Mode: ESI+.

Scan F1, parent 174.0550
strong (>30%): 128.0497 [C9H6N+ loss of CH2O2] 146.0603 [C9H8NO+ loss of CO]
medium (5-30%): 132.0449 [C8H6NO+ loss of C2H2O] 133.0490 129.0520 118.0654 [C8H8N+ loss of C2O2] 104.0490 [C7H6N+ loss of C3H2O2] 91.0544 [C7H7+ loss of C3HNO2] 147.0647 130.0650 101.0400 117.0575 161.0443
weak (<5%): 156.9633 77.0385 [C6H5+ loss of C4H3NO2] 133.9530 97.9871 128.0039 102.0452 144.0466 80.9978 103.0444 127.0435 145.0282 60.0490 75.0202 129.0208 120.0589 133.0182 90.0509 120.9252 65.9326 112.9931 146.0932
What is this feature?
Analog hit: (2-oxo-2,3-dihydro-1H-indol-3-yl)acetic acid | O=C(O)CC1C(O)=Nc2ccccc21 | [M+H]+ | delta -18.0106 | -H2O. That gives C10H8NO2+. Probably water lost: an anhydro form, or an in-source dehydration ion of the same compound; the site is not known. Treat the relationship as a lead only. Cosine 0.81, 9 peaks. Elutes at 2.6 min.

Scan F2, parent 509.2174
strong (>30%): 413.2653 [C24H38NaO4+ loss of O4S]
medium (5-30%): 411.2504 [C24H36NaO4+ loss of H2O4S] 414.2682 429.2592 [C24H38NaO5+ loss of SO3] 355.2620 [C22H36NaO2+] 412.2525
weak (<5%): 431.2773 184.0728 430.2629 356.2677 415.2732
Annotation?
Level 3: related to the [M+Na]+ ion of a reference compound, CC(CCC(=O)O)C1CCC2C3C(O)CC4CC(OS(=O)(=O)O)CCC4(C)C3CC(O)C12C, with -H2 (-2.0157 Da). Formula C24H38O8S, [M+Na]+. Reads as two fewer hydrogens (one more ring or double bond). Treat the relationship as a lead only. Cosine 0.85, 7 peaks. Elutes at 4.5 min.

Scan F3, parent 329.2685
strong (>30%): 109.1006 [C8H13+] 95.0857 [C7H11+] 261.2212 [C18H29O+ loss of CH8O3] 279.2305 [C18H31O2+ loss of CH6O2] 93.0696 [C7H9+] 121.1012 [C9H13+] 107.0847 [C8H11+] 135.1170 [C10H15+] 161.1320 [C12H17+] 147.1153 105.0690 [C8H9+] 119.0854 [C9H11+] 243.2102 [C18H27+ loss of CH10O4] 173.1309 139.1101 131.0851 [C10H11+]
medium (5-30%): 145.1032 137.1317 [C10H17+] 262.2225 133.1015 [C10H13+] 97.0649 [C6H9O+] 123.1159 [C9H15+] 149.1322 [C11H17+] 159.1159 [C12H15+] 151.1107 [C10H15O+] 155.1077 117.0671 187.1457 92.0560 79.0536 [C6H7+] 123.0816 91.0538 [C7H7+] 81.0696 [C6H9+] 137.0959 [C9H13O+] 175.1453 136.1212
What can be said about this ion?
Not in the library, but it fragments like 8-hydroxy-8-(3-octyloxiran-2-yl)octanoic acid (CCCCCCCCC1OC1C(O)CCCCCCC(=O)O) offset by +14.0157 = +CH2. Ion C19H37O4+, neutral C19H36O4. The scaffold is a hypothesis. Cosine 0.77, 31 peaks. Elutes at 6.5 min.

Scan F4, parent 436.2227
strong (>30%): 147.0437 [C9H7O2+] 348.1220 [C21H18NO4+ loss of C4H12N2] 436.2203 [C25H30N3O4+ (precursor)] 204.1023 [C12H14NO2+] 291.0651 [C18H11O4+] 419.1945 [C25H27N2O4+ loss of NH3] 292.2014
medium (5-30%): 275.1738 [C16H23N2O2+] 265.0854 [C17H13O3+] 146.0359 [C9H6O2+•] 349.1239 363.2036 145.0311 203.1151 350.1320 290.0847 378.0619 245.1877 [C15H23N3+•] 320.1272 [C20H18NO3+] 120.0806 [C8H10N+] 292.0685 420.1973 205.1045 418.2138 [C25H28N3O3+ loss of H2O] 148.0480 203.0899 263.0663 119.0480 218.1196 143.1160 164.9381 365.1484 [C21H21N2O4+ loss of C4H9N] 223.0883 277.1216 [C19H17O2+] 135.0829 379.0664
Best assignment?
Ion C25H30N3O4+, likely [M+H]+ of C25H29N3O4; structure open. Confidence 0.83. Elutes at 3.4 min.
Ranked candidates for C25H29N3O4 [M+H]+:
  Cadabicine, O=C1C=Cc2ccc(O)c(c2)Oc2ccc(cc2)C=CC(=O)NCCCNCCCCN1 18%
  O=C1C=Cc2ccc(cc2)Oc2cc(ccc2O)C=CC(=O)NCCCNCCCCN1 (in silico) 8%
  not listed 74%

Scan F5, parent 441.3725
strong (>30%): 163.1472 [C12H19+] 161.1323 [C12H17+] 135.1166 [C10H15+] 189.1635 [C14H21+] 203.1791 [C15H23+] 229.1952 [C17H25+] 133.1017 [C10H13+] 149.0947 119.0849 [C9H11+] 107.0850 [C8H11+] 217.1960 [C16H25+] 175.1472 [C13H19+] 339.2228 121.1005 [C9H13+] 177.1632 [C13H21+] 191.1794 [C14H23+] 159.1158 [C12H15+] 105.0685 215.1792 [C16H23+] 201.1653 147.1176 [C11H15+] 165.0906 95.0875 109.1010 [C8H13+] 269.2222 287.2322
medium (5-30%): 189.1259 145.1005 [C11H13+] 233.1888 [C16H25O+] 139.1130 92.0580 230.1981 243.2100 162.1359 182.0812 136.0771
Annotation?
Formula C30H48O2, ion [M+H]+. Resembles Soyaspongenol C (CC1(C)C=CC2(C)CCC3(C)C(=CCC4C5(C)CCC(O)C(C)(CO)C5CCC43C)C2C1) but not peak for peak; possibly an isomer. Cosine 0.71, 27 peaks. Elutes at 7.3 min.

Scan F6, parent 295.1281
strong (>30%): 120.0801 [C8H10N+]
medium (5-30%): 103.0544 [C8H7+] 126.0529 121.0827 108.0442 [C6H6NO+] 186.0893 251.1364 136.0777 166.0502 [C8H8NO3+] 254.9138 232.0986 86.0967 [C5H12N+] 119.0486 [C8H7O+] 122.0612 278.0986 93.0677 166.0880 91.0541 [C7H7+] 85.0334 162.0530 129.0993 84.0444 [C4H6NO+] 157.0162 85.0826 127.0789 167.0532 170.0734 172.0938 205.8994 114.0882 194.9497 84.0779 234.0948 105.0669 210.1485 246.9211
What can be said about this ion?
Ion C14H19N2O5+, likely [M+H]+ of C14H18N2O5; structure open. Class: Carboxylic acids and derivatives. Confidence 0.96. Elutes at 1.4 min.
Ranked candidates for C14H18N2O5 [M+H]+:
  Glutamylphenylalanine, NC(CCC(=O)NC(Cc1ccccc1)C(=O)O)C(=O)O 38%
  not listed 62%

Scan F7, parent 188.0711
strong (>30%): 118.0653 [C8H8N+ loss of C3H2O2] 115.0538 [C9H7+ loss of C2H3NO2] 142.0660 143.0716
medium (5-30%): 144.0789 145.0891 170.0590 [C11H8NO+ loss of H2O] 103.0545 [C8H7+ loss of C3H3NO2] 100.0404 117.0582 116.0580 132.0867 128.0460 84.9606 99.0289 112.0778 146.0625 152.9502 106.9336 120.0959 123.9631 132.0204 172.1095 174.0579 171.0912 130.0637 141.0594 159.0931 116.9859 122.9470 186.1443 97.9910 144.0491 112.9931 145.9346 106.0310
What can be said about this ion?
Composition C11H10NO2+; not identified further. Confidence 0.99. Elutes at 0.9 min.

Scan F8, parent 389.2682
strong (>30%): 355.2615 159.1162 [C12H15+] 135.1169 [C10H15+] 145.1016 [C11H13+] 177.1259 109.1008 [C8H13+] 195.1386 [C12H19O2+] 149.1320 [C11H17+] 147.1173 [C11H15+] 173.1325 [C13H17+] 93.0695 [C7H9+] 105.0703 [C8H9+] 133.1014 [C10H13+] 157.1006 [C12H13+] 213.1647 [C16H21+] 95.0839 131.0853 [C10H11+] 117.0685 121.1011 [C9H13+] 175.1127
medium (5-30%): 149.0955 181.1225 [C11H17O2+] 387.2480 123.1138 373.2730 225.1643 [C17H21+] 389.2662 [C24H37O4+ (precursor)] 143.0839 161.1319 [C12H17+] 187.1454 335.2342 337.2498 201.1624 [C15H21+] 81.0727 353.2469 [C24H33O2+ loss of 2 H2O] 189.1255
What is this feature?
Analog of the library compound (CC(CCC(=O)O)C1CCC2C3C(O)CC4CC(=O)CCC4(C)C3CCC12C); mass difference -2.0157, -H2. Likely C24H36O4, observed as [M+H]+. The scaffold is a hypothesis. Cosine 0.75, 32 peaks. Elutes at 5.2 min.

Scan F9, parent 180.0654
strong (>30%): 105.0333 [C7H5O+ loss of C2H5NO2]
medium (5-30%): 77.0384 [C6H5+] 104.0524 113.9651 133.0549 106.0351 107.0487 [C7H7O+ loss of C2H3NO2] 92.0503 [C6H6N+ loss of C3H4O3] 143.0789 81.0730 118.0720 118.0309 142.9601 121.0499 98.9744 153.1347 129.0361 109.0056 160.0550 72.8901 105.0670 116.0519 116.9338 120.9646 136.1083 162.9197 125.0900 176.0015 78.9851 157.0163 124.9256 132.0410 134.9402 163.9719 149.9435 120.0437 [C7H6NO+ loss of C2H4O2]
Best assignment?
Composition C9H10NO3+; not identified further. Confidence 0.99. Elutes at 1.5 min.

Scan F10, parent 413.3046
strong (>30%): 413.3029 159.1167 [C12H15+] 395.2936 [C27H39O2+ loss of H2O] 145.1012 [C11H13+]
medium (5-30%): 119.0850 [C9H11+] 301.2151 [C20H29O2+] 396.3015 [C27H40O2+•] 147.1172 [C11H15+] 253.1960 [C19H25+] 265.1946 [C20H25+] 197.1324 [C15H17+] 173.1327 [C13H17+] 105.0710 252.1862 [C19H24+•] 97.1009 [C7H13+] 133.1014 [C10H13+] 161.1336 187.1467 213.1628 [C16H21+] 239.1825 254.1993 199.1482 [C15H19+] 269.1895 [C19H25O+] 171.1146 177.1251 225.1661 157.1001 [C12H13+] 198.1371 211.1533 215.1791 [C16H23+] 302.2180 107.0844 271.2063 [C19H27O+] 185.1343 129.0704 [C10H9+] 201.1623 [C15H21+]
Identity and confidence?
Composition C27H41O3+; not identified further. Confidence 0.96. Elutes at 5.3 min.

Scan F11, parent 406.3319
strong (>30%): 360.3254 [C24H42NO+ loss of CH2O2] 406.3320 [C25H44NO3+ (precursor)] 361.3305
medium (5-30%): 321.2049 113.0088 404.3223 340.2248 362.3344 357.2330 116.0682 161.1345 343.1594 296.0892 342.2320 155.9879 253.0459 221.1790 311.1878 269.0458 360.0254 372.3312 285.0460 363.1495 91.0543 [C7H7+] 331.2193 244.7413 239.2092 271.0190 136.0584 162.1353 301.2149 364.0993 339.2246 294.0942 357.3147 341.2397
Best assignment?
Composition C25H44NO3+; not identified further. Confidence 0.90. Elutes at 8.5 min.

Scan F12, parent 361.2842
strong (>30%): 147.0800 [C10H11O+] 344.2567 [C22H34NO2+ loss of NH3] 163.0743 [C10H11O2+] 185.0967 [C13H13O+] 245.1889 [C17H25O+] 135.0806 [C9H11O+] 157.1011 [C12H13+] 273.1852 [C18H25O2+ loss of C4H12N2] 171.1160 [C13H15+] 175.0774 119.0847 [C9H11+] 218.1177 [C13H16NO2+] 151.0731 361.2820 [C22H37N2O2+ (precursor)] 129.0698 [C10H9+] 159.1146 149.0588 [C9H9O2+] 175.1112 [C12H15O+] 203.1081 105.0694 [C8H9+] 152.0762 133.0626 143.0836
medium (5-30%): 302.2117 [C19H28NO2+ loss of C3H9N] 199.1111 107.0862 [C8H11+] 165.0950 187.1463 217.1224 [C14H17O2+] 183.1146 255.1727 178.0886 109.0626 147.1205 81.0709 189.0909 [C12H13O2+]
What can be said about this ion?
Ion formula probably C22H37N2O2+. Confidence 0.69. Elutes at 5.0 min.

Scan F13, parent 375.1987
strong (>30%): 303.1776 [C13H28NaO6+ loss of C3H4O2] 375.1984 [C16H32NaO8+ (precursor)]
medium (5-30%): 304.1807
weak (<5%): 317.1894 305.1839 245.1334 269.0832 159.0956 120.0788 107.0492 171.1172 86.0978
What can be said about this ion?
Ion C16H32NaO8+, likely [M+Na]+ of C16H32O8; structure open. Class: Carboxylic acids and derivatives. Confidence 0.94. Elutes at 3.7 min.
Ranked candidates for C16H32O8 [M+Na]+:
  CCCOCCOCCOCCOCCOCCOCCC(=O)O 9%
  CC(C)OCCOCCOCCOCCOCCOCCC(=O)O 4%
  not listed 87%

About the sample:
Source: Mus musculus
Mass spectrometer: maXis
This injection: time: day after treatment: d13; treatment stage: Post-treatment; material: feces; method: C18 reverse phase, positive ESI LC-MS/MS; treatment: 6SL in drinking water
Repository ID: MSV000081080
